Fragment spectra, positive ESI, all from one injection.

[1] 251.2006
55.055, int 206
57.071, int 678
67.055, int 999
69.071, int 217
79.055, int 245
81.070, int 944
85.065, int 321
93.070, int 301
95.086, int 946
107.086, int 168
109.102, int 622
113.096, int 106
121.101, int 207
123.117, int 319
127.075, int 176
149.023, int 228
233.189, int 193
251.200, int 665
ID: Ion formula C16H27O2+; adduct and structure open. tR 370 s.
Annotated peaks: m/z 55.055 C4H7+; m/z 57.071 C4H9+; m/z 67.055 C5H7+; m/z 69.071 C5H9+; m/z 79.055 C6H7+; m/z 81.070 C6H9+; m/z 85.065 C5H9O+; m/z 93.070 C7H9+; m/z 95.086 C7H11+; m/z 107.086 C8H11+; m/z 109.102 C8H13+; m/z 113.096 C7H13O+; m/z 121.101 C9H13+; m/z 123.117 C9H15+; m/z 127.075 C7H11O2+; m/z 251.200 C16H27O2+ precursor

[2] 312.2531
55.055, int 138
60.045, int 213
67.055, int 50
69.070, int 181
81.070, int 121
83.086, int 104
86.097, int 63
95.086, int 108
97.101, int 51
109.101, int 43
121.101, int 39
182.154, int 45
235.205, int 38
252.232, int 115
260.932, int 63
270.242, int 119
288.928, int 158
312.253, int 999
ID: Ion formula C18H34NO3+; adduct and structure open. tR 391 s.
Annotated peaks: m/z 55.055 C4H7+; m/z 60.045 C2H6NO+; m/z 67.055 C5H7+; m/z 69.070 C5H9+; m/z 81.070 C6H9+; m/z 83.086 C6H11+; m/z 86.097 C5H12N+; m/z 95.086 C7H11+; m/z 97.101 C7H13+; m/z 109.101 C8H13+; m/z 121.101 C9H13+; m/z 182.154 C11H20NO+; m/z 235.205 C16H27O+ (C2H7NO2 lost); m/z 252.232 C16H30NO+ (C2H4O2 lost); m/z 270.242 C16H32NO2+ (C2H2O lost); m/z 312.253 C18H34NO3+ precursor

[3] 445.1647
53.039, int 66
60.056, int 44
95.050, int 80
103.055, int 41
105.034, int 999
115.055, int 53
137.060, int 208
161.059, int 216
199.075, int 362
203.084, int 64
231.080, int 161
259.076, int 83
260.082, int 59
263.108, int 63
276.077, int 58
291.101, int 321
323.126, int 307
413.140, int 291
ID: Ion formula C27H25O6+; adduct and structure open. tR 394 s.
Annotated peaks: m/z 53.039 C4H5+; m/z 95.050 C6H7O+; m/z 103.055 C8H7+; m/z 105.034 C7H5O+; m/z 115.055 C9H7+; m/z 137.060 C8H9O2+; m/z 161.059 C10H9O2+; m/z 199.075 C13H11O2+; m/z 231.080 C17H11O+; m/z 259.076 C18H11O2+; m/z 263.108 C18H15O2+; m/z 291.101 C19H15O3+; m/z 413.140 C26H21O5+ (CH4O lost)

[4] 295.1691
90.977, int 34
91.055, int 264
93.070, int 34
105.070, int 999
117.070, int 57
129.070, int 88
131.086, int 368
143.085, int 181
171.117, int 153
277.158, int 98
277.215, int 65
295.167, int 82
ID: Ion formula C20H23O2+; adduct and structure open. tR 403 s.
Annotated peaks: m/z 91.055 C7H7+; m/z 105.070 C8H9+; m/z 117.070 C9H9+; m/z 129.070 C10H9+; m/z 131.086 C10H11+; m/z 143.085 C11H11+; m/z 171.117 C13H15+; m/z 277.158 C20H21O+ (H2O lost); m/z 295.167 C20H23O2+ precursor

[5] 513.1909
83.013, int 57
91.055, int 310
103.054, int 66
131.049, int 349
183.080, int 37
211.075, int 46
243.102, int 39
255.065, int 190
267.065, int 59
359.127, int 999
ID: Ion C31H29O7+, likely [M+H]+ of C31H28O7; structure open. tR 408 s.
Chance of each structure for C31H28O7 [M+H]+: COc1cc(O)c(C(c2ccccc2)c2c(O)c(C)c(O)c3c2OC(c2ccccc2)CC3=O)c(O)c1C: 10%; none of these: 90%
Annotated peaks: m/z 83.013 C4H3O2+; m/z 91.055 C7H7+; m/z 103.054 C8H7+; m/z 131.049 C9H7O+; m/z 211.075 C14H11O2+; m/z 255.065 C15H11O4+; m/z 267.065 C16H11O4+; m/z 359.127 C23H19O4+

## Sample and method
Instrument: Q Exactive Plus
Study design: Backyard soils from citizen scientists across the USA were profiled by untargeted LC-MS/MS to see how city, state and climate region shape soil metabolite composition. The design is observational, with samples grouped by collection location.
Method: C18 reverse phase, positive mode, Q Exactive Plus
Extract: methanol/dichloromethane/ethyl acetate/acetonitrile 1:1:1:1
Material: backyard soil
Setting: city: Ladera Ranch
State: CA
Data set: Universtiy of Oklahoma USA soils 2019
